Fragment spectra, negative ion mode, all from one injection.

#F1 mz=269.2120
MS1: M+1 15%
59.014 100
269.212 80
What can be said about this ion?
Likely formula C16H30O3 ([M-H]-, ion C16H29O3-). RT = 548 s Energy setting: 40.
Peak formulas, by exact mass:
- m/z 269.212 C16H29O3- (precursor)
- m/z 59.014 C2H3O2-

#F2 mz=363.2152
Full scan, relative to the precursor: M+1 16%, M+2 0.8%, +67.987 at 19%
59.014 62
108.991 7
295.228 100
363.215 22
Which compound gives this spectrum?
Composition C19H32NaO5-; not identified further. Another ion of the same compound would help confirm this. RT = 561 s Energy setting: 40.
Peak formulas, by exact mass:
- m/z 363.215 C19H32NaO5- (precursor)
- m/z 295.228 C18H31O3- (CHNaO2 lost)
- m/z 108.991 C3H2NaO3-
- m/z 59.014 C2H3O2-

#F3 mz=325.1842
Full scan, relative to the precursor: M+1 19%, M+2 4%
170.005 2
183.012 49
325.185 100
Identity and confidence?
Composition C18H29O3S-; not identified further. Likely class: Benzene and substituted derivatives. RT = 562 s Energy setting: 40.
Peak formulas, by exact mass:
- m/z 325.185 C18H29O3S- (precursor)
- m/z 183.012 C8H7O3S-

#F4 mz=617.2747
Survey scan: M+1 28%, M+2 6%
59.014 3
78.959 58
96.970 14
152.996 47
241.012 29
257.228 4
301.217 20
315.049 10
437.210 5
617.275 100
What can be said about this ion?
lysophosphatidylinositol; LPI 20:5; C29H47O12P; [M-H]-. RT = 552 s Energy setting: 40.
Peak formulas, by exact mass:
- m/z 617.275 C29H46O12P- (precursor)
- m/z 437.210 C23H34O6P-
- m/z 315.049 C9H16O10P-
- m/z 301.217 C20H29O2-
- m/z 257.228 C19H29-
- m/z 241.012 C6H10O8P-
- m/z 152.996 C3H6O5P-
- m/z 96.970 H2O4P-
- m/z 78.959 O3P-
- m/z 59.014 C2H3O2-

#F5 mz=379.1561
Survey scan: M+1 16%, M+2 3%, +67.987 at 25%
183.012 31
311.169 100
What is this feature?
Likely formula C17H28O3S ([M-H+HCOONa]-, ion C18H28NaO5S-). Likely class: Benzene and substituted derivatives. Another ion of the same compound would help confirm this. RT = 549 s Energy setting: 40.
Peak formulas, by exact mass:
- m/z 311.169 C17H27O3S- (CHNaO2 lost)
- m/z 183.012 C8H7O3S-

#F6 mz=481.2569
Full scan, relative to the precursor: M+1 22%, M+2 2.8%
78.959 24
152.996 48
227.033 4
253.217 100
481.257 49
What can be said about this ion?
lysophosphatidylglycerol; LPG 16:1; C22H43O9P; [M-H]-. The chain is known only by its carbons and double bonds. RT = 561 s Energy setting: 40.
Peak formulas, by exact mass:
- m/z 481.257 C22H42O9P- (precursor)
- m/z 253.217 C16H29O2-
- m/z 227.033 C6H12O7P-
- m/z 152.996 C3H6O5P-
- m/z 78.959 O3P-

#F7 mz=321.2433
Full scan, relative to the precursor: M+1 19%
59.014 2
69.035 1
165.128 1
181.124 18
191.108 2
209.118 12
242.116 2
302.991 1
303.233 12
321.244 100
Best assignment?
C20H34O3, seen as [M-H]-: FA 20:3;O. Class: fatty acid. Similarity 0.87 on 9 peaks. RT = 551 s Energy setting: 40.
Peak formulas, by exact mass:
- m/z 321.244 C20H33O3- (precursor)
- m/z 303.233 C20H31O2- (H2O lost)
- m/z 209.118 C12H17O3-
- m/z 191.108 C12H15O2-
- m/z 181.124 C11H17O2-
- m/z 165.128 C11H17O-
- m/z 59.014 C2H3O2-

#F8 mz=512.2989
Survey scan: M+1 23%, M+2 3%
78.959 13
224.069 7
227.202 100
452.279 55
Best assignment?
Fragments are those of a lysophosphatidylcholine. Mass fits LPC 14:0, C22H46NO7P, as [M+HCOO]-. Branching and the place of the chain on the backbone are not determined. RT = 566 s Energy setting: 40.
Peak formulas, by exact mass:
- m/z 452.279 C21H43NO7P- (C2H4O2 lost)
- m/z 227.202 C14H27O2-
- m/z 224.069 C7H15NO5P-
- m/z 78.959 O3P-

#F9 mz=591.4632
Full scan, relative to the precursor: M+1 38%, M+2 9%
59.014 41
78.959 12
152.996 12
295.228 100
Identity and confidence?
Composition C36H63O6-; not identified further. RT = 562 s Energy setting: 40.
Peak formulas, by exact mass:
- m/z 295.228 C18H31O3-
- m/z 59.014 C2H3O2-

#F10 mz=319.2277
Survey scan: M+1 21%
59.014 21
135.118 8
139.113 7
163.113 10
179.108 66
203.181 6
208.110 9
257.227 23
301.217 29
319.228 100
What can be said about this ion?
FA 20:4;O, C20H32O3, [M-H]- (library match). The places of the oxygens and of any double bond are not determined. Class: fatty acid. RT = 543 s Energy setting: 40.
Peak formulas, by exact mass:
- m/z 319.228 C20H31O3- (precursor)
- m/z 301.217 C20H29O2- (H2O lost)
- m/z 257.227 C19H29- (CH2O3 lost)
- m/z 208.110 C12H16O3-•
- m/z 203.181 C15H23-
- m/z 179.108 C11H15O2-
- m/z 163.113 C11H15O-
- m/z 139.113 C9H15O-
- m/z 135.118 C10H15-
- m/z 59.014 C2H3O2-

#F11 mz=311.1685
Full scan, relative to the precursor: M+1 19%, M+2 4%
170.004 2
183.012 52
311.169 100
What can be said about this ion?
Composition C17H27O3S-; not identified further. Likely class: Benzene and substituted derivatives. RT = 548 s Energy setting: 40.
Peak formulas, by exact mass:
- m/z 311.169 C17H27O3S- (precursor)
- m/z 183.012 C8H7O3S-

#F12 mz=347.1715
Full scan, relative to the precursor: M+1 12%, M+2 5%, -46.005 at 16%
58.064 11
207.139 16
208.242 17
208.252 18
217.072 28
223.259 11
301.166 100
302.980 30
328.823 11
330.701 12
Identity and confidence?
Composition C16H27O8-; not identified further. RT = 563 s Energy setting: 40.
Peak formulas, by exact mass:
- m/z 301.166 C15H25O6- (CH2O2 lost)
- m/z 217.072 C9H13O6-
- m/z 207.139 C13H19O2-

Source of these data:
Organism: Mus musculus
Acquired on: Thermo Q Exactive HF hybrid Orbitrap
Study design: Metabolomics of mouse brown adipose tissue after two days of cold exposure compared with room-temperature controls. The design asks how acute cold changes the brown fat metabolome in wild-type mice.
This injection: treatment: room temperature control 23 C; material: brown adipose tissue; time: 2 days; genotype: wild type; method: negative mode, BEH C18
Data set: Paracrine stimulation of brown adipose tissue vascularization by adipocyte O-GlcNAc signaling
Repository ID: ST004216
